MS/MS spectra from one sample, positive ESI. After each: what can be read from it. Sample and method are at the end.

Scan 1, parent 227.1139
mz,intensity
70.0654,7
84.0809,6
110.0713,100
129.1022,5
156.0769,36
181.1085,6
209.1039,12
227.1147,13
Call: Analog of Histidinyl-Leucine (CC(C)CC(NC(=O)C(N)Cc1c[nH]cn1)C(=O)O); mass difference -42.0470, -C3H6. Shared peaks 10, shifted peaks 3. So [M+H]+ of C9H14N4O3. The link is tentative. RT 0.2 min.
Fragment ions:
70.0654 = C4H8N+
84.0809 = C5H10N+
110.0713 = C5H8N3+
156.0769 = C6H10N3O2+
181.1085 = C8H13N4O+
209.1039 = C9H13N4O2+
227.1147 = precursor

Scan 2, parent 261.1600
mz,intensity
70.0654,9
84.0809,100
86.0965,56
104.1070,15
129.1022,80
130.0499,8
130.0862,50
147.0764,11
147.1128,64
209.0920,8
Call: Formula C12H21FN2O3 ([M+H]+), rings plus double bonds: 3. No structure assigned. RT 0.2 min.
Fragment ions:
70.0654 = C4H8N+
84.0809 = C5H10N+
86.0965 = C5H12N+
104.1070 = C5H14NO+
130.0499 = C5H8NO3+
130.0862 = C6H12NO2+
147.0764 = C5H11N2O3+
147.1128 = C6H15N2O2+

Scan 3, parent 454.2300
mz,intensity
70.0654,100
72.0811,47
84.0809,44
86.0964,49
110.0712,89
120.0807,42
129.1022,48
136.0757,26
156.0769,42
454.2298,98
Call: Composition C20H32N5O7+; not identified further. Another ion of the same compound would help confirm this. RT 0.7 min.
Fragment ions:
70.0654 = C4H8N+
72.0811 = C4H10N+
84.0809 = C5H10N+
86.0964 = C5H12N+
110.0712 = C5H8N3+
120.0807 = C8H10N+
136.0757 = C8H10NO+
156.0769 = C6H10N3O2+
454.2298 = precursor

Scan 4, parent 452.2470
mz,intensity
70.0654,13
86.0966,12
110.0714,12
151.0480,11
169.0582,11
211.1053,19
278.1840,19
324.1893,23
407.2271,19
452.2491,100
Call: C19H35N5NaO6+; most likely C19H35N5O6 as [M+Na]+. No structure assigned. RT 0.8 min.
Fragment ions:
70.0654 = C4H8N+
86.0966 = C5H12N+
110.0714 = C5H8N3+
151.0480 = C5H8N2NaO2+
169.0582 = C5H10N2NaO3+
211.1053 = C8H16N2NaO3+
278.1840 = C13H25N3NaO2+
324.1893 = C14H27N3NaO4+
407.2271 = C18H32N4NaO5+
452.2491 = precursor

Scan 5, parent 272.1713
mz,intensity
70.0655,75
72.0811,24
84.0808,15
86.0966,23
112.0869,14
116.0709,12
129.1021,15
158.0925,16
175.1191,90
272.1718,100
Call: [M+H]+ of C11H21N5O3. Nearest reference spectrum Prolylarginine, N=C(N)NCCCC(NC(=O)C1CCCN1)C(=O)O; the fit is partial, so an isomer is as likely. Belongs to Carboxylic acids and derivatives. RT 1.2 min.
Fragment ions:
70.0655 = C4H8N+
72.0811 = C4H10N+
84.0808 = C5H10N+
112.0869 = C5H10N3+
116.0709 = C5H10NO2+
158.0925 = C6H12N3O2+
175.1191 = C6H15N4O2+
272.1718 = precursor

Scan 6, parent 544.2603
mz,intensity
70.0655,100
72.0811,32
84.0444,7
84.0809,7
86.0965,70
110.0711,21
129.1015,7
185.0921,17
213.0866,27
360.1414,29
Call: C23H38N5O10+; most likely C23H37N5O10 as [M+H]+. No structure assigned. Likely class: Polypeptides. RT 1.4 min.
Fragment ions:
70.0655 = C4H8N+
72.0811 = C4H10N+
84.0444 = C4H6NO+
84.0809 = C5H10N+
86.0965 = C5H12N+
110.0711 = C5H8N3+
185.0921 = C8H13N2O3+
213.0866 = C9H13N2O4+

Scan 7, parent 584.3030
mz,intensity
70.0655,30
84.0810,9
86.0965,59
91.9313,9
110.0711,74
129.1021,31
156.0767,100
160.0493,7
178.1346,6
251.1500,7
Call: Composition C25H42N7O9+; not identified further. Likely class: Polypeptides. RT 1.5 min.
Fragment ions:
70.0655 = C4H8N+
84.0810 = C5H10N+
86.0965 = C5H12N+
110.0711 = C5H8N3+
156.0767 = C6H10N3O2+
178.1346 = C10H16N3+

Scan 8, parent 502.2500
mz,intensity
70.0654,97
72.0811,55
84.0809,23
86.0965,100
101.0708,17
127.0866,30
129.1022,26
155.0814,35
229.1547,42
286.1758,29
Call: C21H36N5O9+; most likely C21H35N5O9 as [M+H]+. No structure assigned. Likely class: Polypeptides. RT 2.0 min.
Fragment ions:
70.0654 = C4H8N+
72.0811 = C4H10N+
84.0809 = C5H10N+
86.0965 = C5H12N+
101.0708 = C4H9N2O+
127.0866 = C6H11N2O+
155.0814 = C7H11N2O2+
229.1547 = C11H21N2O3+
286.1758 = C13H24N3O4+

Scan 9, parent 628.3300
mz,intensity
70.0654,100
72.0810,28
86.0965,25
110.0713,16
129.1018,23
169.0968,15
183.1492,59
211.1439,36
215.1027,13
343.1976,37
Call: C27H46N7O10+; most likely C27H45N7O10 as [M+H]+. No structure assigned. RT 2.1 min.
Fragment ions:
70.0654 = C4H8N+
72.0810 = C4H10N+
86.0965 = C5H12N+
110.0713 = C5H8N3+
169.0968 = C8H13N2O2+
183.1492 = C10H19N2O+
211.1439 = C11H19N2O2+
215.1027 = C9H15N2O4+

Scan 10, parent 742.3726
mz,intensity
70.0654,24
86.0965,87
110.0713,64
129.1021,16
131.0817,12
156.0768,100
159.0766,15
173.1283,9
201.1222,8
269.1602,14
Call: Composition C31H52N9O12+; not identified further. Likely class: Polypeptides. RT 2.3 min.
Fragment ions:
70.0654 = C4H8N+
86.0965 = C5H12N+
110.0713 = C5H8N3+
131.0817 = C5H11N2O2+
156.0768 = C6H10N3O2+
159.0766 = C6H11N2O3+
173.1283 = C8H17N2O2+

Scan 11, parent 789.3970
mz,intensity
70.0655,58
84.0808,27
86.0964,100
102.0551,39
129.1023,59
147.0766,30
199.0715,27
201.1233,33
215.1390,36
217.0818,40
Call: C33H57N8O14+; most likely C33H56N8O14 as [M+H]+. No structure assigned. Likely class: Polypeptides. RT 2.4 min.
Fragment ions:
70.0655 = C4H8N+
84.0808 = C5H10N+
86.0964 = C5H12N+
102.0551 = C4H8NO2+
147.0766 = C5H11N2O3+
199.0715 = C8H11N2O4+
201.1233 = C9H17N2O3+
215.1390 = C10H19N2O3+
217.0818 = C8H13N2O5+

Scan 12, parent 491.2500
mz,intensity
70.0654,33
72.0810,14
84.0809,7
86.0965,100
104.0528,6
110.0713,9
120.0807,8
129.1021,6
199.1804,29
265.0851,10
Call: Composition C21H39N4O7S+; not identified further. Likely class: Polypeptides. RT 2.8 min.
Fragment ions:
70.0654 = C4H8N+
72.0810 = C4H10N+
84.0809 = C5H10N+
86.0965 = C5H12N+
104.0528 = C4H10NS+
110.0713 = C5H8N3+
120.0807 = C8H10N+
199.1804 = C11H23N2O+

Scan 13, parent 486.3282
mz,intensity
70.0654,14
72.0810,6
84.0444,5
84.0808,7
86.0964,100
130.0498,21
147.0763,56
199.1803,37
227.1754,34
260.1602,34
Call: C23H44N5O6+; most likely C23H43N5O6 as [M+H]+. No structure assigned. RT 2.8 min.
Fragment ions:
70.0654 = C4H8N+
72.0810 = C4H10N+
84.0444 = C4H6NO+
84.0808 = C5H10N+
86.0964 = C5H12N+
130.0498 = C5H8NO3+
147.0763 = C5H11N2O3+
199.1803 = C11H23N2O+
227.1754 = C12H23N2O2+
260.1602 = C11H22N3O4+

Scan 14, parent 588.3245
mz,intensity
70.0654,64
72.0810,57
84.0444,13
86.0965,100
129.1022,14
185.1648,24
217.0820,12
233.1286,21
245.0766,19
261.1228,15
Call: C26H46N5O10+; most likely C26H45N5O10 as [M+H]+. No structure assigned. RT 2.9 min.
Fragment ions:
70.0654 = C4H8N+
72.0810 = C4H10N+
84.0444 = C4H6NO+
86.0965 = C5H12N+
185.1648 = C10H21N2O+
217.0820 = C8H13N2O5+
233.1286 = C13H17N2O2+
245.0766 = C9H13N2O6+
261.1228 = C14H17N2O3+

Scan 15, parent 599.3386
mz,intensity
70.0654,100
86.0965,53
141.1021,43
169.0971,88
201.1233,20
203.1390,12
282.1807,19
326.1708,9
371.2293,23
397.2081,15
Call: C27H47N6O9+; most likely C27H46N6O9 as [M+H]+. No structure assigned. Likely class: Polypeptides. RT 2.9 min.
Fragment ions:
70.0654 = C4H8N+
86.0965 = C5H12N+
141.1021 = C7H13N2O+
169.0971 = C8H13N2O2+
201.1233 = C9H17N2O3+
203.1390 = C9H19N2O3+
282.1807 = C14H24N3O3+
326.1708 = C15H24N3O5+
371.2293 = C17H31N4O5+
397.2081 = C18H29N4O6+

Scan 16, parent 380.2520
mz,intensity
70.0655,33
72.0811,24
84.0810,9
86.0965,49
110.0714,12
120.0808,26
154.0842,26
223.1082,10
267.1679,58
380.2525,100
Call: C18H35N3NaO4+; most likely C18H35N3O4 as [M+Na]+. No structure assigned. RT 3.2 min.
Fragment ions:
70.0655 = C4H8N+
72.0811 = C4H10N+
84.0810 = C5H10N+
86.0965 = C5H12N+
110.0714 = C5H8N3+
120.0808 = C8H10N+
154.0842 = C6H13NNaO2+
267.1679 = C12H24N2NaO3+
380.2525 = precursor

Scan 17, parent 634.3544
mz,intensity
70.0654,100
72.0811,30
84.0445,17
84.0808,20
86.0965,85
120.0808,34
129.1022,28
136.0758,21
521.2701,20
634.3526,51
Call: C28H49N7NaO8+; most likely C28H49N7O8 as [M+Na]+. No structure assigned. Another ion of the same compound would help confirm this. RT 3.2 min.
Fragment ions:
70.0654 = C4H8N+
72.0811 = C4H10N+
84.0445 = C4H6NO+
84.0808 = C5H10N+
86.0965 = C5H12N+
120.0808 = C8H10N+
136.0758 = C8H10NO+
634.3526 = precursor

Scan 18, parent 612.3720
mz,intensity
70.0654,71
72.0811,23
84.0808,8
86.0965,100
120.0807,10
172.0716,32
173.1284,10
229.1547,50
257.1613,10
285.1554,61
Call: C28H50N7O8+; most likely C28H49N7O8 as [M+H]+. No structure assigned. RT 3.2 min.
Fragment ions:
70.0654 = C4H8N+
72.0811 = C4H10N+
84.0808 = C5H10N+
86.0965 = C5H12N+
120.0807 = C8H10N+
172.0716 = C6H10N3O3+
173.1284 = C8H17N2O2+
229.1547 = C11H21N2O3+
257.1613 = C11H21N4O3+

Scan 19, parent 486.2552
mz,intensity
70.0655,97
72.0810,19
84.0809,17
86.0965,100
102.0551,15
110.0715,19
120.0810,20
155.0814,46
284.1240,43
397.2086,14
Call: C21H36N5O8+; most likely C21H35N5O8 as [M+H]+. No structure assigned. Likely class: Polypeptides. RT 3.6 min.
Fragment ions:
70.0655 = C4H8N+
72.0810 = C4H10N+
84.0809 = C5H10N+
86.0965 = C5H12N+
102.0551 = C4H8NO2+
110.0715 = C5H8N3+
120.0810 = C8H10N+
155.0814 = C7H11N2O2+
284.1240 = C12H18N3O5+
397.2086 = C18H29N4O6+
Possible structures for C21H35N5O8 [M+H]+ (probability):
CCC(C)C(NC(=O)C(CCC(=O)O)NC(=O)CNC(=O)C1CCCN1)C(=O)NC(C)C(=O)O (in silico) 0.07
CC(C)CC(NC(=O)C(CCC(=O)O)NC(=O)CNC(=O)C1CCCN1)C(=O)NC(C)C(=O)O (in silico) 0.03
not listed 0.90

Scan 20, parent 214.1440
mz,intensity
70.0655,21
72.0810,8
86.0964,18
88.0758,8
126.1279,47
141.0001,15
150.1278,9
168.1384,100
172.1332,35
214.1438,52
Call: C11H20NO3+; most likely C11H19NO3 as [M+H]+. No structure assigned. Likely class: Carboxylic acids and derivatives. RT 3.8 min.
Fragment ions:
70.0655 = C4H8N+
72.0810 = C4H10N+
86.0964 = C5H12N+
88.0758 = C4H10NO+
126.1279 = C8H16N+
150.1278 = C10H16N+
168.1384 = C10H18NO+
172.1332 = C9H18NO2+
214.1438 = precursor
Possible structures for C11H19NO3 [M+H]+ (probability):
4-methyl-2-[[(Z)-4-oxopent-2-en-2-yl]amino]pentanoic acid, CC(=O)C=C(C)NC(CC(C)C)C(=O)O 0.30
CCC(C)C(NC(C)=CC(C)=O)C(=O)O (in silico) 0.03
not listed 0.67

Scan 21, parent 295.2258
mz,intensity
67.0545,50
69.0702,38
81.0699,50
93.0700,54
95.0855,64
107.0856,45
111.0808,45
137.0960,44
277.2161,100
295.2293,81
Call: Level 3: C18H30O3 | [M+H]+ | FA 18:3;O or isomer. Class: fatty acid. RT 4.3 min.
Fragment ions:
67.0545 = C5H7+
69.0702 = C5H9+
81.0699 = C6H9+
93.0700 = C7H9+
95.0855 = C7H11+
107.0856 = C8H11+
137.0960 = C9H13O+
277.2161 = C18H29O2+
295.2293 = precursor

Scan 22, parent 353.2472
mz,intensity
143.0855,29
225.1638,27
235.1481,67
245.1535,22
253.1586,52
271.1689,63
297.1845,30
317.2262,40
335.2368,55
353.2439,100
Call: Unassigned. RT 4.5 min.

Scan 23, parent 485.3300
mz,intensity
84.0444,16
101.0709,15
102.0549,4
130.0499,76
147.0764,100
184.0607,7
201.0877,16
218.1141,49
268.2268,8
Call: C24H45N4O6+; most likely C24H44N4O6 as [M+H]+. No structure assigned. Likely class: Carboxylic acids and derivatives. RT 5.6 min.
Fragment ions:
84.0444 = C4H6NO+
101.0709 = C4H9N2O+
102.0549 = C4H8NO2+
130.0499 = C5H8NO3+
147.0764 = C5H11N2O3+
184.0607 = C8H10NO4+
201.0877 = C8H13N2O4+
218.1141 = C8H16N3O4+
268.2268 = C16H30NO2+
Possible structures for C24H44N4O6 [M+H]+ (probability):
CCCCCCCCCCCCCC(=O)NCC(=O)NC(C)C(=O)NC(CCC(N)=O)C(=O)O 0.49
not listed 0.51

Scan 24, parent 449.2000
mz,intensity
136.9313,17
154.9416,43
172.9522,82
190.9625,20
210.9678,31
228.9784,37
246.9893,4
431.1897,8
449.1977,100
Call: Unknown. RT 6.1 min.

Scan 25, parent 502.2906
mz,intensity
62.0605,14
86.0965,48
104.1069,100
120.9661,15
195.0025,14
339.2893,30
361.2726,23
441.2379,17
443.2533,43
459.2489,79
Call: Composition C23H46NNaO7P+; not identified further. Likely class: Glycerophospholipids. RT 6.3 min.
Fragment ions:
62.0605 = C2H8NO+
86.0965 = C5H12N+
104.1069 = C5H14NO+
195.0025 = C3H9NaO6P+
339.2893 = C21H39O3+
361.2726 = C21H38NaO3+
441.2379 = C21H39NaO6P+
443.2533 = C21H41NaO6P+
459.2489 = C21H41NaO7P+

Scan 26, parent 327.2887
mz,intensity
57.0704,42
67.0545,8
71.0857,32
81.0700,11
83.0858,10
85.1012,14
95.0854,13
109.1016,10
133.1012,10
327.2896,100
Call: Composition C20H39O3+; not identified further. Likely class: Glycerolipids. RT 6.4 min.
Fragment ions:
57.0704 = C4H9+
67.0545 = C5H7+
71.0857 = C5H11+
81.0700 = C6H9+
83.0858 = C6H11+
85.1012 = C6H13+
95.0854 = C7H11+
109.1016 = C8H13+
133.1012 = C10H13+
327.2896 = precursor

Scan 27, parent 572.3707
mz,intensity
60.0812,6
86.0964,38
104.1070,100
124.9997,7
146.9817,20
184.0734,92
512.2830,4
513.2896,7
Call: Composition C28H56NNaO7P+; not identified further. Likely class: Glycerophospholipids. Another ion of the same compound would help confirm this. RT 6.8 min.
Fragment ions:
60.0812 = C3H10N+
86.0964 = C5H12N+
104.1070 = C5H14NO+
146.9817 = C2H5NaO4P+

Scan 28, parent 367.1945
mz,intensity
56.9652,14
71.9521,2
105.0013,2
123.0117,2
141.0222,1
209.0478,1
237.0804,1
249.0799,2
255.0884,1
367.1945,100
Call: No confident match or formula. RT 7.6 min.

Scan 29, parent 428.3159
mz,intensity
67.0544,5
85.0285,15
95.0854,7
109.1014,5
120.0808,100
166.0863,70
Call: [M+H]+ of FA 18:2 amide of phenylalanine, C27H41NO3; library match, given at the level the spectrum supports. Class: N-acyl amide. RT 7.7 min.
Fragment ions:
67.0544 = C5H7+
85.0285 = C4H5O2+
95.0854 = C7H11+
109.1014 = C8H13+
120.0808 = C8H10N+
166.0863 = C9H12NO2+

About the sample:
Sample origin: Mus musculus
Instrument: Q Exactive
Material: duodenum
Extract: methanol-water (1:1)
Method: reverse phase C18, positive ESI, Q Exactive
Title: ABX 3D Mouse Plates 1-16
